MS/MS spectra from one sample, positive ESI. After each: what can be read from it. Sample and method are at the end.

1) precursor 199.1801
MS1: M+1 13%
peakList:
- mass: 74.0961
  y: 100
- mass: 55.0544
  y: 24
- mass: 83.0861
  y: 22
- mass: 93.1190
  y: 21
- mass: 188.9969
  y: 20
Likely formula C11H22N2O ([M+H]+, ion C11H23N2O+). RT = 1161 s Energy setting: 50.
Candidates for C11H22N2O [M+H]+, with the chance of each: 30% 1-butyl-3-cyclohexylurea, CCCCNC(=O)NC1CCCCC1; 13% 3-cyclohexyl-1,1-diethylurea, CCN(CC)C(=O)NC1CCCCC1; 57% other
Fragment ions: 83.0861 = C6H11+; 74.0961 = C4H12N+; 55.0544 = C4H7+

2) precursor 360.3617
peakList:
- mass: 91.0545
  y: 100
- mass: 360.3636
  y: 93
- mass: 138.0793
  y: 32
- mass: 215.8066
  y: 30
The ion is C25H46N+. RT = 1159 s Energy setting: 50.
Fragment ions: 360.3636 = precursor; 91.0545 = C7H7+

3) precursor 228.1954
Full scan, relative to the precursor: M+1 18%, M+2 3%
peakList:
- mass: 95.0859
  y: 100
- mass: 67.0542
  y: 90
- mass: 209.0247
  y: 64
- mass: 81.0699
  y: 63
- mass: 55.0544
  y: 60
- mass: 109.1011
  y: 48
The ion is C13H26NO2+. RT = 1159 s Energy setting: 50.
Fragment ions: 109.1011 = C8H13+; 95.0859 = C7H11+; 81.0699 = C6H9+; 67.0542 = C5H7+; 55.0544 = C4H7+

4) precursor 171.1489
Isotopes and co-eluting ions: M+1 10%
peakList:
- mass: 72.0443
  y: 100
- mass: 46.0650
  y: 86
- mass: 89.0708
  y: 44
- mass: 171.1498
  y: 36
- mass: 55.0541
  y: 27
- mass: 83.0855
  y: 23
C9H18N2O, seen as [M+H]+; assigned to 3-Cyclohexyl-1,1-dimethylurea, CN(C)C(=O)NC1CCCCC1. Class: Organic carbonic acids and derivatives. RT = 1160 s Energy setting: 50.
Candidates for C9H18N2O [M+H]+, with the chance of each: 92% 3-Cyclohexyl-1,1-dimethylurea, CN(C)C(=O)NC1CCCCC1; 8% other
Fragment ions: 171.1498 = precursor; 89.0708 = C3H9N2O+ loss of C6H10; 83.0855 = C6H11+ (piece *C1CCCCC1); 72.0443 = C3H6NO+ loss of C6H13N; 55.0541 = C4H7+; 46.0650 = C2H8N+

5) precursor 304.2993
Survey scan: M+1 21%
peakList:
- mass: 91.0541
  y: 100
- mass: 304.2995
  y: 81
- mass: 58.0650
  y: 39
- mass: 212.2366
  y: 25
[M]+ of C21H38N: Benzododecinium, CCCCCCCCCCCC[N+](C)(C)Cc1ccccc1, or an isomer much like it. RT = 1160 s Energy setting: 50.
Candidates for C21H38N [M]+, with the chance of each: 97% Benzododecinium, CCCCCCCCCCCC[N+](C)(C)Cc1ccccc1; 3% other
Fragment ions: 304.2995 = precursor; 212.2366 = C14H30N+ loss of C7H8; 91.0541 = C7H7+; 58.0650 = C3H8N+

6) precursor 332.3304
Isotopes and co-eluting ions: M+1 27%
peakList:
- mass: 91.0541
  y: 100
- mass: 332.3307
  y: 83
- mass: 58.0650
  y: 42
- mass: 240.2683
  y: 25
[M]+ of C23H42N: Benzyl-dimethyl-tetradecylammonium, CCCCCCCCCCCCCC[N+](C)(C)Cc1ccccc1, or an isomer much like it. RT = 1157 s Energy setting: 50.
Candidates for C23H42N [M]+, with the chance of each: 97% Benzyl-dimethyl-tetradecylammonium, CCCCCCCCCCCCCC[N+](C)(C)Cc1ccccc1; 3% other
Fragment ions: 332.3307 = precursor; 240.2683 = C16H34N+ loss of C7H8; 91.0541 = C7H7+; 58.0650 = C3H8N+

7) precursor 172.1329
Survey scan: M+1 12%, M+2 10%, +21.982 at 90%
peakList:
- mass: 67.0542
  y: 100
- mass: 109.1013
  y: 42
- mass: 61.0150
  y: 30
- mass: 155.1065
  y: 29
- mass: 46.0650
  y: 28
Likely formula C9H17NO2 ([M+H]+, ion C9H18NO2+). RT = 1159 s Energy setting: 50.
Candidates for C9H17NO2 [M+H]+, with the chance of each: 15% 1-Amino-4-ethylcyclohexanecarboxylic acid, CCC1CCC(N)(C(=O)O)CC1; 85% other
Fragment ions: 155.1065 = C9H15O2+ loss of NH3; 109.1013 = C8H13+ loss of CH5NO2; 67.0542 = C5H7+; 46.0650 = C2H8N+

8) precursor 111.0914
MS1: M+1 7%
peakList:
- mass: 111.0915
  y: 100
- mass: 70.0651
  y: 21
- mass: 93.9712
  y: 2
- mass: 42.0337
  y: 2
The ion is C6H11N2+. RT = 1166 s Energy setting: 50.
Fragment ions: 111.0915 = precursor; 70.0651 = C4H8N+ loss of C2H3N; 42.0337 = C2H4N+ loss of C4H7N

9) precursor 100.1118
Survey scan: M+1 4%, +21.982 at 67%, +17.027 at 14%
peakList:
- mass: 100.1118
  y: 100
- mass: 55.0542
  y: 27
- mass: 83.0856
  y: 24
The ion is C6H14N+. RT = 1157 s Energy setting: 50.
Fragment ions: 100.1118 = precursor; 83.0856 = C6H11+ loss of NH3; 55.0542 = C4H7+ loss of C2H7N

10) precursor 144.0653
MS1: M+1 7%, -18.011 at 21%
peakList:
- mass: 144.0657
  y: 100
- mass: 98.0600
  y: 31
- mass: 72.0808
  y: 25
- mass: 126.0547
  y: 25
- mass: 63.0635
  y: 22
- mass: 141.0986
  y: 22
Likely formula C6H9NO3 ([M+H]+, ion C6H10NO3+). RT = 1162 s Energy setting: 50.
Candidates for C6H9NO3 [M+H]+, with the chance of each: 28% 5,6-dimethylmorpholine-2,3-dione, CC1NC(=O)C(=O)OC1C; 10% 4-acetyl-3-aminooxolan-2-one, CC(=O)C1COC(=O)C1N; 62% other
Fragment ions: 144.0657 = precursor; 126.0547 = C6H8NO2+ loss of H2O; 98.0600 = C5H8NO+ loss of CH2O2; 72.0808 = C4H10N+ loss of C2O3

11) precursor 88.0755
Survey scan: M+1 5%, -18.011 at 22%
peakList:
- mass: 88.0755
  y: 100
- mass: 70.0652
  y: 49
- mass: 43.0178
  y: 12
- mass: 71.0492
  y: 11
Likely formula C4H9NO ([M+H]+, ion C4H10NO+). RT = 1161 s Energy setting: 50.
Candidates for C4H9NO [M+H]+, with the chance of each: 23% 3-aminobutan-2-one, CC(=O)C(C)N; 3% 4-iminobutan-2-ol, CC(O)CC=N; 74% other
Fragment ions: 88.0755 = precursor; 71.0492 = C4H7O+ loss of NH3; 70.0652 = C4H8N+ loss of H2O; 43.0178 = C2H3O+ loss of C2H7N

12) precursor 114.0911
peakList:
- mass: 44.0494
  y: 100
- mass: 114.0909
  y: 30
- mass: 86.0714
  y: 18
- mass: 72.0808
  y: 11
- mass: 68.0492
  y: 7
The ion is C6H12NO+. RT = 1163 s Energy setting: 50.
Fragment ions: 114.0909 = precursor; 72.0808 = C4H10N+ loss of C2H2O; 68.0492 = C4H6N+ loss of C2H6O; 44.0494 = C2H6N+ loss of C4H6O

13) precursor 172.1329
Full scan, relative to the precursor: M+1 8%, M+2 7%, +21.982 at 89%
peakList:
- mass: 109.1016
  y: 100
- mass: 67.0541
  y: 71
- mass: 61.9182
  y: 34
The ion is C9H18NO2+. RT = 1164 s Energy setting: 50.
Fragment ions: 109.1016 = C8H13+ loss of CH5NO2; 67.0541 = C5H7+

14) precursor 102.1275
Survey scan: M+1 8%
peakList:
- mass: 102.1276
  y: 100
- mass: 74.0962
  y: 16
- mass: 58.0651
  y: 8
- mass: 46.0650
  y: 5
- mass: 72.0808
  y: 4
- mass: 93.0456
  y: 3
The ion is C6H16N+. RT = 1165 s Energy setting: 50.
Fragment ions: 102.1276 = precursor; 74.0962 = C4H12N+ loss of C2H4; 72.0808 = C4H10N+ loss of C2H6; 58.0651 = C3H8N+ loss of C3H8; 46.0650 = C2H8N+ loss of C4H8

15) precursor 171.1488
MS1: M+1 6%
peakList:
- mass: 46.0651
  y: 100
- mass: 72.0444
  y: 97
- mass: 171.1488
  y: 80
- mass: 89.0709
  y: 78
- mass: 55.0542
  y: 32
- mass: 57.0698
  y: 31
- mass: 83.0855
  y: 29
C9H18N2O, seen as [M+H]+; assigned to 3-Cyclohexyl-1,1-dimethylurea, CN(C)C(=O)NC1CCCCC1. RT = 1165 s Energy setting: 50.
Candidates for C9H18N2O [M+H]+, with the chance of each: 92% 3-Cyclohexyl-1,1-dimethylurea, CN(C)C(=O)NC1CCCCC1; 8% other
Fragment ions: 171.1488 = precursor; 89.0709 = C3H9N2O+ loss of C6H10; 83.0855 = C6H11+ (piece *C1CCCCC1); 72.0444 = C3H6NO+ loss of C6H13N; 57.0698 = C4H9+; 55.0542 = C4H7+; 46.0651 = C2H8N+

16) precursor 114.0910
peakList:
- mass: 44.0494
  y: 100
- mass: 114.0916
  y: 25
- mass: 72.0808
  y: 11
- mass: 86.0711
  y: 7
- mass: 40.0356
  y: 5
The ion is C6H12NO+. RT = 1158 s Energy setting: 50.
Fragment ions: 114.0916 = precursor; 72.0808 = C4H10N+ loss of C2H2O; 44.0494 = C2H6N+ loss of C4H6O

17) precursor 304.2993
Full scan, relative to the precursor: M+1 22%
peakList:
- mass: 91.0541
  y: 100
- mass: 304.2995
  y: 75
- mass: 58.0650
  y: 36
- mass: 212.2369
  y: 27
[M]+ of C21H38N: Benzododecinium, CCCCCCCCCCCC[N+](C)(C)Cc1ccccc1, or an isomer much like it. Class: Benzene and substituted derivatives. RT = 1165 s Energy setting: 50.
Candidates for C21H38N [M]+, with the chance of each: 97% Benzododecinium, CCCCCCCCCCCC[N+](C)(C)Cc1ccccc1; 3% other
Fragment ions: 304.2995 = precursor; 212.2369 = C14H30N+ loss of C7H8; 91.0541 = C7H7+; 58.0650 = C3H8N+

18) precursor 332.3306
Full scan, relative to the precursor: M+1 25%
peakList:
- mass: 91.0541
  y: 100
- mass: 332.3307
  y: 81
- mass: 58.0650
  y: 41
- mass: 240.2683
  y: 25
[M]+ of C23H42N: Benzyl-dimethyl-tetradecylammonium, CCCCCCCCCCCCCC[N+](C)(C)Cc1ccccc1, or an isomer much like it. RT = 1162 s Energy setting: 50.
Candidates for C23H42N [M]+, with the chance of each: 97% Benzyl-dimethyl-tetradecylammonium, CCCCCCCCCCCCCC[N+](C)(C)Cc1ccccc1; 3% other
Fragment ions: 332.3307 = precursor; 240.2683 = C16H34N+ loss of C7H8; 91.0541 = C7H7+; 58.0650 = C3H8N+

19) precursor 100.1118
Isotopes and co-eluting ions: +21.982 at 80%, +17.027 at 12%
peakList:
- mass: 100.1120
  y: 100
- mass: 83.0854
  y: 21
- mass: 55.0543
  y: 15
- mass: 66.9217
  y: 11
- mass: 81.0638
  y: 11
The ion is C6H14N+. RT = 1162 s Energy setting: 50.
Fragment ions: 100.1120 = precursor; 83.0854 = C6H11+ loss of NH3; 55.0543 = C4H7+ loss of C2H7N

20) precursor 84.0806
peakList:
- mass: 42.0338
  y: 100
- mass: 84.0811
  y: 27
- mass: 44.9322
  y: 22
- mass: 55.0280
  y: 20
The ion is C5H10N+. Possibly formed in the source. RT = 1160 s Energy setting: 50.
Fragment ions: 84.0811 = precursor; 42.0338 = C2H4N+ loss of C3H6

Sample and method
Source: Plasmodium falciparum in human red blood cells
Mass spectrometer: Thermo Orbitrap Exploris 240
Health: infected
Treatment: vehicle (DMSO)
Material: red blood cells
Strain: PfD7-GFP
Time: 12 h
Sample: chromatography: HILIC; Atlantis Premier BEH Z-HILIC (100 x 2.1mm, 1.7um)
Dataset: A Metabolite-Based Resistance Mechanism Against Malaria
